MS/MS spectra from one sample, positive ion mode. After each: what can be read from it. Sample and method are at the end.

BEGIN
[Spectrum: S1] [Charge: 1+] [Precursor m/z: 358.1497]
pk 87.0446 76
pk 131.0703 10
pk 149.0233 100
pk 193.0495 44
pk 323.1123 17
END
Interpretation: Likely formula C16H20O8 ([M+NH4]+, ion C16H24NO8+). Observed at 4.6 min.
Candidates for C16H20O8 [M+NH4]+, with the chance of each: CC(=O)OCCOCCOC(=O)c1ccccc1C(=O)OCCO (in silico), p=0.13 | something else, p=0.87
Assigned peaks: 323.1123 = C16H19O7+ loss of H2O + NH3 | 193.0495 = C10H9O4+ loss of C6H15NO4 | 149.0233 = C8H5O3+ | 131.0703 = C6H11O3+ | 87.0446 = C4H7O2+

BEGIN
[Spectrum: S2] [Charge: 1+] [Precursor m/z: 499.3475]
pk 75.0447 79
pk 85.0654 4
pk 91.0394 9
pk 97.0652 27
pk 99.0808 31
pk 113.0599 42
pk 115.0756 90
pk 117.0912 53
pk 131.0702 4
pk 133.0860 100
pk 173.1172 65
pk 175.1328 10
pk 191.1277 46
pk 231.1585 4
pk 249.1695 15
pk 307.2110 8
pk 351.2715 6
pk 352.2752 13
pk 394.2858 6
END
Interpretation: Likely formula C24H50O10 ([M+H]+, ion C24H51O10+). Observed at 4.7 min.
Assigned peaks: 307.2110 = C15H31O6+ loss of C9H20O4 | 249.1695 = C12H25O5+ | 231.1585 = C12H23O4+ | 191.1277 = C9H19O4+ | 175.1328 = C9H19O3+ | 173.1172 = C9H17O3+ | 133.0860 = C6H13O3+ | 131.0702 = C6H11O3+ | 117.0912 = C6H13O2+ | 115.0756 = C6H11O2+ | 113.0599 = C6H9O2+ | 99.0808 = C6H11O+ | 97.0652 = C6H9O+ | 91.0394 = C3H7O3+ | 85.0654 = C5H9O+ | 75.0447 = C3H7O2+

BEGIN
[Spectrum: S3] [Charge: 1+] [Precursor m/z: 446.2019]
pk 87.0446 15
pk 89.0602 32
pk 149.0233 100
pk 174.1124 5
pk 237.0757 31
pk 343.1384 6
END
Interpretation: Level 4: C20H28O10 | [M+NH4]+. Observed at 4.5 min.
Assigned peaks: 343.1384 = C16H23O8+ loss of C4H9NO2 | 237.0757 = C12H13O5+ | 174.1124 = C8H16NO3+ | 149.0233 = C8H5O3+ | 89.0602 = C4H9O2+ | 87.0446 = C4H7O2+

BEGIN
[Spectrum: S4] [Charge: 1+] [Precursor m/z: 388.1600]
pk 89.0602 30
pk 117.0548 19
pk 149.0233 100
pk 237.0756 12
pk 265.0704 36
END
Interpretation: Likely formula C17H22O9 ([M+NH4]+, ion C17H26NO9+). Class: Benzene and substituted derivatives. Observed at 4.5 min.
Assigned peaks: 237.0756 = C12H13O5+ loss of C5H13NO4 | 149.0233 = C8H5O3+ | 117.0548 = C5H9O3+ | 89.0602 = C4H9O2+

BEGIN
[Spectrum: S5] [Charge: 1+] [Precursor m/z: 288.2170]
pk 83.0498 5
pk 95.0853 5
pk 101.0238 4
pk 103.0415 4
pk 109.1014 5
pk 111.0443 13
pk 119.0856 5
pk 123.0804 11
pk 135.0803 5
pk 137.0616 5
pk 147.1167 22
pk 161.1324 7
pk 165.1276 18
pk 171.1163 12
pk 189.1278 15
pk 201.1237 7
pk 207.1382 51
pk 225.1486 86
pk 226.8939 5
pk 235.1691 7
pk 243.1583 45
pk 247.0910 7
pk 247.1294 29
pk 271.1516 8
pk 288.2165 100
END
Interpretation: Likely formula C15H26O4 ([M+NH4]+, ion C15H30NO4+). Observed at 4.5 min.
Candidates for C15H26O4 [M+NH4]+, with the chance of each: ethyl 9-[(2R)-5-oxooxolan-2-yl]nonanoate, CCOC(=O)CCCCCCCCC1CCC(=O)O1, p=0.26 | something else, p=0.74
Assigned peaks: 288.2165 = C15H30NO4+ precursor | 235.1691 = C15H23O2+ loss of 2 H2O + NH3 | 225.1486 = C13H21O3+ loss of C2H9NO | 207.1382 = C13H19O2+ loss of C2H11NO2 | 189.1278 = C13H17O+ loss of C2H13NO3 | 171.1163 = C13H15+ loss of C2H15NO4 | 161.1324 = C12H17+ loss of C3H13NO4 | 147.1167 = C11H15+ loss of C4H15NO4 | 135.0803 = C9H11O+ loss of C6H19NO3 | 123.0804 = C8H11O+ loss of C7H19NO3 | 119.0856 = C9H11+ loss of C6H19NO4 | 111.0443 = C6H7O2+ loss of C9H23NO2 | 109.1014 = C8H13+ loss of C7H17NO4 | 101.0238 = C4H5O3+ loss of C11H25NO | 95.0853 = C7H11+ loss of C8H19NO4 | 83.0498 = C5H7O+

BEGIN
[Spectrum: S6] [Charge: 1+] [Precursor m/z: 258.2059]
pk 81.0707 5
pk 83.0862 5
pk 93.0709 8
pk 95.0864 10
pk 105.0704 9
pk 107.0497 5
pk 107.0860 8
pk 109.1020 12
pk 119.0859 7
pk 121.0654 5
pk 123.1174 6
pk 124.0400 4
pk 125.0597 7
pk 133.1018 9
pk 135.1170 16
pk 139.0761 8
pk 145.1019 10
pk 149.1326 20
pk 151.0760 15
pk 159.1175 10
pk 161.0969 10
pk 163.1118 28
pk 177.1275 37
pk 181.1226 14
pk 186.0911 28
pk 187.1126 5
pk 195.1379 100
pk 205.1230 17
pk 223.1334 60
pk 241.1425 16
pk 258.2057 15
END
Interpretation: The ion is C14H28NO3+. Observed at 4.7 min.
Assigned peaks: 258.2057 = C14H28NO3+ precursor | 195.1379 = C12H19O2+ loss of C2H9NO | 181.1226 = C11H17O2+ loss of C3H11NO | 177.1275 = C12H17O+ loss of C2H11NO2 | 163.1118 = C11H15O+ loss of C3H13NO2 | 159.1175 = C12H15+ loss of C2H13NO3 | 149.1326 = C11H17+ loss of C3H11NO3 | 145.1019 = C11H13+ loss of C3H15NO3 | 139.0761 = C8H11O2+ loss of C6H17NO | 135.1170 = C10H15+ loss of C4H13NO3 | 133.1018 = C10H13+ loss of C4H15NO3 | 125.0597 = C7H9O2+ loss of C7H19NO | 123.1174 = C9H15+ loss of C5H13NO3 | 121.0654 = C8H9O+ loss of C6H19NO2 | 119.0859 = C9H11+ loss of C5H17NO3 | 109.1020 = C8H13+ loss of C6H15NO3 | 107.0860 = C8H11+ loss of C6H17NO3 | 107.0497 = C7H7O+ loss of C7H21NO2 | 105.0704 = C8H9+ loss of C6H19NO3 | 95.0864 = C7H11+ loss of C7H17NO3 | 93.0709 = C7H9+ loss of C7H19NO3 | 83.0862 = C6H11+ loss of C8H17NO3 | 81.0707 = C6H9+ loss of C8H19NO3

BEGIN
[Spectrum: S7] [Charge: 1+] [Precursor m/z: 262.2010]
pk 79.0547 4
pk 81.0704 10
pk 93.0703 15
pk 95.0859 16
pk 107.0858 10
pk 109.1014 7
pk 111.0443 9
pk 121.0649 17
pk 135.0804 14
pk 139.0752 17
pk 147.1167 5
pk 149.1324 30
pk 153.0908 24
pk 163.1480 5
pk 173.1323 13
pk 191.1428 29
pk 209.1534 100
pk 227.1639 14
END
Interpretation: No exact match. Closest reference: FA 13:1;O2 methyl ester ([M+NH4]+ 276.2169), shifted by -14.0157 (-CH2). So [M+NH4]+ of C13H24O4. Reads as one CH2 fewer (demethylated form or lower homolog). The scaffold is a hypothesis. Observed at 4.8 min.
Assigned peaks: 227.1639 = C13H23O3+ loss of H2O + NH3 | 209.1534 = C13H21O2+ loss of 2 H2O + NH3 | 191.1428 = C13H19O+ loss of H9NO3 | 173.1323 = C13H17+ loss of H11NO4 | 163.1480 = C12H19+ loss of CH9NO4 | 149.1324 = C11H17+ loss of C2H11NO4 | 147.1167 = C11H15+ loss of C2H13NO4 | 139.0752 = C8H11O2+ loss of C5H17NO2 | 135.0804 = C9H11O+ loss of C4H17NO3 | 121.0649 = C8H9O+ loss of C5H19NO3 | 111.0443 = C6H7O2+ loss of C7H21NO2 | 109.1014 = C8H13+ loss of C5H15NO4 | 107.0858 = C8H11+ loss of C5H17NO4 | 95.0859 = C7H11+ loss of C6H17NO4 | 93.0703 = C7H9+ loss of C6H19NO4 | 81.0704 = C6H9+ loss of C7H19NO4 | 79.0547 = C6H7+ loss of C7H21NO4

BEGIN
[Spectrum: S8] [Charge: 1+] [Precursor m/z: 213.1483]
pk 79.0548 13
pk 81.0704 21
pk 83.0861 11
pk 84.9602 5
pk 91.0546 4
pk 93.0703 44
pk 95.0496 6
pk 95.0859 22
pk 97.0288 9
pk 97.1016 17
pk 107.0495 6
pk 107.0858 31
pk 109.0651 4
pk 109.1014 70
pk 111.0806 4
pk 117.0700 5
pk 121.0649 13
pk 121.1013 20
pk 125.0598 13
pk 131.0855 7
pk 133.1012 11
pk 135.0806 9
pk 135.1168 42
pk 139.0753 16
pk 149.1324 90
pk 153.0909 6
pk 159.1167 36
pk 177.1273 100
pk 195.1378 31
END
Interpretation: The ion is C12H21O3+. Observed at 4.7 min.
Assigned peaks: 195.1378 = C12H19O2+ loss of H2O | 177.1273 = C12H17O+ loss of 2 H2O | 159.1167 = C12H15+ loss of 3 H2O | 153.0909 = C9H13O2+ loss of C3H8O | 149.1324 = C11H17+ loss of CH2O2 + H2O | 139.0753 = C8H11O2+ loss of C4H10O | 135.1168 = C10H15+ loss of C2H6O3 | 135.0806 = C9H11O+ loss of C3H10O2 | 133.1012 = C10H13+ loss of C2H8O3 | 131.0855 = C10H11+ loss of C2H10O3 | 125.0598 = C7H9O2+ loss of C5H12O | 121.1013 = C9H13+ loss of C3H8O3 | 117.0700 = C9H9+ loss of C3H12O3 | 111.0806 = C7H11O+ loss of C5H10O2 | 109.1014 = C8H13+ loss of C4H8O3 | 109.0651 = C7H9O+ loss of C5H12O2 | 107.0858 = C8H11+ loss of C4H10O3 | 107.0495 = C7H7O+ loss of C5H14O2 | 97.1016 = C7H13+ loss of C5H8O3 | 97.0288 = C5H5O2+ loss of C7H16O | 95.0859 = C7H11+ loss of C5H10O3 | 95.0496 = C6H7O+ loss of C6H14O2 | 93.0703 = C7H9+ loss of C5H12O3 | 91.0546 = C7H7+ loss of C5H14O3 | 83.0861 = C6H11+ loss of C6H10O3 | 81.0704 = C6H9+ loss of C6H12O3 | 79.0548 = C6H7+ loss of C6H14O3

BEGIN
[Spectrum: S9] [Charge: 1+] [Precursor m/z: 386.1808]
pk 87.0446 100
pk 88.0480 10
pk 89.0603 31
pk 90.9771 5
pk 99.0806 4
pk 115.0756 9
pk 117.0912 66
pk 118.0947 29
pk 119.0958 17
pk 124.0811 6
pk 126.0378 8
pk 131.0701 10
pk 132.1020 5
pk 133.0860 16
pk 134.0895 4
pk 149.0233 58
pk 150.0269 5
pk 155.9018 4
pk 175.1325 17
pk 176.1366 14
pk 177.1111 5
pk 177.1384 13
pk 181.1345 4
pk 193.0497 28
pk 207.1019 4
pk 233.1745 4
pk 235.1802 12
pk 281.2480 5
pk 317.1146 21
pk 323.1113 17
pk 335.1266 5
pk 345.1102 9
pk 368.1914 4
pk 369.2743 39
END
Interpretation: Likely formula C18H24O8 ([M+NH4]+, ion C18H28NO8+). Observed at 4.6 min.
Assigned peaks: 233.1745 = C12H25O4+ loss of C6H3NO4 | 207.1019 = C12H15O3+ loss of C6H13NO5 | 193.0497 = C10H9O4+ loss of C8H19NO4 | 175.1325 = C9H19O3+ | 149.0233 = C8H5O3+ | 133.0860 = C6H13O3+ | 131.0701 = C6H11O3+ | 117.0912 = C6H13O2+ | 115.0756 = C6H11O2+ | 99.0806 = C6H11O+ | 89.0603 = C4H9O2+ | 87.0446 = C4H7O2+

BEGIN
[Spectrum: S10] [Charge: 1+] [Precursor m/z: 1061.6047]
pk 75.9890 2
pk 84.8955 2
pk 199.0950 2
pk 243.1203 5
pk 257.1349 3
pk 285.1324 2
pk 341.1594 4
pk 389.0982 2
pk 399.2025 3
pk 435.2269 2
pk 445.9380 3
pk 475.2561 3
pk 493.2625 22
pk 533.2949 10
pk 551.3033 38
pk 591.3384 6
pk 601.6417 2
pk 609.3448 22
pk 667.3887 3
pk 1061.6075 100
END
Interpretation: No annotation. Observed at 4.7 min.

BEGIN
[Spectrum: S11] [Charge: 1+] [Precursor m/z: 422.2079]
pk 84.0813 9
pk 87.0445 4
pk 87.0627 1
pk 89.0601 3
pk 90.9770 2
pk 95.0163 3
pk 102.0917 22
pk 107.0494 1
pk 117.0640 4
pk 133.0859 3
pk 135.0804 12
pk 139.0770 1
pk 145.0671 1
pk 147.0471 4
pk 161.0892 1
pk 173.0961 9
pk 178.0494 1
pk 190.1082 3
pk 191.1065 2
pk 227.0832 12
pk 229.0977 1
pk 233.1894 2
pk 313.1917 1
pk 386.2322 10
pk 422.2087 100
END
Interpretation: Likely formula C23H32ClNO4 ([M+H]+, ion C23H33ClNO4+). Class: Benzene and substituted derivatives. Observed at 4.8 min.
Candidates for C23H32ClNO4 [M+H]+, with the chance of each: CN(C)CC(O)COc1ccc(C(C)(C)c2ccc(OCC(O)CCl)cc2)cc1 (in silico), p=0.12 | CCNCC(O)COc1ccc(C(C)(C)c2ccc(OCC(O)CCl)cc2)cc1 (in silico), p=0.07 | something else, p=0.81
Assigned peaks: 422.2087 = C23H33ClNO4+ precursor | 386.2322 = C23H32NO4+ loss of HCl | 233.1894 = C16H25O+ loss of C7H8ClNO3 | 227.0832 = C12H16ClO2+ loss of C11H17NO2 | 191.1065 = C12H15O2+ | 190.1082 = C8H16NO4+ | 178.0494 = C9H8NO3+ | 173.0961 = C12H13O+ | 135.0804 = C9H11O+ | 107.0494 = C7H7O+ | 102.0917 = C5H12NO+ | 87.0445 = C4H7O2+ | 84.0813 = C5H10N+

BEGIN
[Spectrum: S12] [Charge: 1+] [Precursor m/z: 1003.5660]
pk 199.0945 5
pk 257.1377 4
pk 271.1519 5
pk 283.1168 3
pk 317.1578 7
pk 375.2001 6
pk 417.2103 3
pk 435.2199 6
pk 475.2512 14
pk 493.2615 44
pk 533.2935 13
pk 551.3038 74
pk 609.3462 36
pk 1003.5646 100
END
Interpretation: Unknown. Observed at 4.7 min.

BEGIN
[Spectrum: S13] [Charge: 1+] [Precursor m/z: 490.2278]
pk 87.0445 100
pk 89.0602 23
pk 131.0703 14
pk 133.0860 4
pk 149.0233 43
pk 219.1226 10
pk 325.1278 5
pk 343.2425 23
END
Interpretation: Likely formula C22H32O11 ([M+NH4]+, ion C22H36NO11+). Class: Benzene and substituted derivatives. Observed at 4.8 min.
Assigned peaks: 325.1278 = C16H21O7+ loss of C6H15NO4 | 219.1226 = C10H19O5+ | 149.0233 = C8H5O3+ | 133.0860 = C6H13O3+ | 131.0703 = C6H11O3+ | 89.0602 = C4H9O2+ | 87.0445 = C4H7O2+

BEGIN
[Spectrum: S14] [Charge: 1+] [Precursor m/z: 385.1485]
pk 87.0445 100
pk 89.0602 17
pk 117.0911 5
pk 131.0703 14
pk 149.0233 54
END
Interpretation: Likely formula C18H24O9 ([M+H]+, ion C18H25O9+). Class: Benzene and substituted derivatives. Observed at 4.7 min.
Candidates for C18H24O9 [M+H]+, with the chance of each: CC(=O)OCCOCCOCCOCCOC(=O)c1ccccc1C(=O)O (in silico), p=0.08 | CC(=O)OCCOCCOC(=O)c1ccccc1C(=O)OCCOCCO (in silico), p=0.08 | something else, p=0.84
Assigned peaks: 149.0233 = C8H5O3+ | 131.0703 = C6H11O3+ | 117.0911 = C6H13O2+ | 89.0602 = C4H9O2+ | 87.0445 = C4H7O2+

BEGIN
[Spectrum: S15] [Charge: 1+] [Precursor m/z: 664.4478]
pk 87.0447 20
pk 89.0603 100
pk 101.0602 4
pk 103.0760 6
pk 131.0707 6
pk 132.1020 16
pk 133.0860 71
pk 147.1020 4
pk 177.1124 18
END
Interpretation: Likely formula C30H62O14 ([M+NH4]+, ion C30H66NO14+). Class: Organooxygen compounds. Observed at 4.5 min.
Assigned peaks: 177.1124 = C8H17O4+ | 147.1020 = C7H15O3+ | 133.0860 = C6H13O3+ | 131.0707 = C6H11O3+ | 103.0760 = C5H11O2+ | 101.0602 = C5H9O2+ | 89.0603 = C4H9O2+ | 87.0447 = C4H7O2+

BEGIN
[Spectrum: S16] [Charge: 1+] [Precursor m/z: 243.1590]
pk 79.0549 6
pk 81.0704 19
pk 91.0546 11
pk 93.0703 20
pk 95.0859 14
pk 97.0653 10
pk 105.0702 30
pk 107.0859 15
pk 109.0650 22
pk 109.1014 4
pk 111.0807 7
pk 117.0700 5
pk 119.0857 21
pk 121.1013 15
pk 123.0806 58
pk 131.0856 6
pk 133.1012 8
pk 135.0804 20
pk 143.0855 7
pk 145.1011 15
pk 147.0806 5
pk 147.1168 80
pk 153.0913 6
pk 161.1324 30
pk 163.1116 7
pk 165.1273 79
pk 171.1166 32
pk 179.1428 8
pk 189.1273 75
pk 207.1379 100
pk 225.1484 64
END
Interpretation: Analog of FA 13:1;O3; mass difference -18.0106, -H2O. That gives C13H23O4+. Probably water lost: an anhydro form, or an in-source dehydration ion of the same compound; the site is not known. Treat the relationship as a lead only. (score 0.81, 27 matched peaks). Observed at 4.5 min.
Assigned peaks: 225.1484 = C13H21O3+ loss of H2O | 207.1379 = C13H19O2+ loss of 2 H2O | 189.1273 = C13H17O+ loss of 3 H2O | 179.1428 = C12H19O+ loss of CH2O2 + H2O | 171.1166 = C13H15+ loss of H8O4 | 165.1273 = C11H17O+ loss of C2H6O3 | 163.1116 = C11H15O+ loss of C2H8O3 | 161.1324 = C12H17+ loss of CH6O4 | 153.0913 = C9H13O2+ loss of C4H10O2 | 147.1168 = C11H15+ loss of C2H8O4 | 147.0806 = C10H11O+ loss of C3H12O3 | 145.1011 = C11H13+ loss of C2H10O4 | 143.0855 = C11H11+ loss of C2H12O4 | 123.0806 = C8H11O+ loss of C5H12O3 | 119.0857 = C9H11+ loss of C4H12O4 | 109.0650 = C7H9O+ loss of C6H14O3 | 107.0859 = C8H11+ loss of C5H12O4 | 105.0702 = C8H9+ loss of C5H14O4 | 95.0859 = C7H11+ loss of C6H12O4 | 93.0703 = C7H9+ loss of C6H14O4 | 91.0546 = C7H7+ loss of C6H16O4 | 81.0704 = C6H9+ loss of C7H14O4

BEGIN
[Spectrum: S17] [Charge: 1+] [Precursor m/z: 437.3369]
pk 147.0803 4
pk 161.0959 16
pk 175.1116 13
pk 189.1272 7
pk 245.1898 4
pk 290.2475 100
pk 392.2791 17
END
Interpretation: Level 4: C25H44N2O4 | [M+H]+. Observed at 4.6 min.
Assigned peaks: 392.2791 = C23H38NO4+ loss of C2H7N | 290.2475 = C19H32NO+ loss of C6H13NO3 | 245.1898 = C17H25O+ loss of C8H20N2O3 | 189.1272 = C13H17O+ | 175.1116 = C12H15O+ | 161.0959 = C11H13O+ | 147.0803 = C10H11O+

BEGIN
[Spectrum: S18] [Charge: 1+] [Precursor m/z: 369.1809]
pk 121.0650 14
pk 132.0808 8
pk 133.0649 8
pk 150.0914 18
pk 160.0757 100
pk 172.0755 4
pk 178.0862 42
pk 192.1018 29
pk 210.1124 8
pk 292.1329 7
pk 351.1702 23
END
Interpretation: Likely formula C21H24N2O4 ([M+H]+, ion C21H25N2O4+). Observed at 4.6 min.
Assigned peaks: 351.1702 = C21H23N2O3+ loss of H2O | 292.1329 = C19H18NO2+ loss of C2H7NO2 | 210.1124 = C11H16NO3+ loss of C10H9NO | 192.1018 = C11H14NO2+ loss of C10H11NO2 | 178.0862 = C10H12NO2+ loss of C11H13NO2 | 172.0755 = C11H10NO+ loss of C10H15NO3 | 160.0757 = C10H10NO+ | 150.0914 = C9H12NO+ | 133.0649 = C9H9O+ | 132.0808 = C9H10N+ | 121.0650 = C8H9O+

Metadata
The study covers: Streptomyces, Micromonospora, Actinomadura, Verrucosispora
MS platform: Q Exactive
Extract: ethyl acetate
Time: 7 days
Strain: PTE-006
Material: bacterial culture crude extract
Method: Q Exactive, C18, positive mode
Medium: medium A1
Dataset: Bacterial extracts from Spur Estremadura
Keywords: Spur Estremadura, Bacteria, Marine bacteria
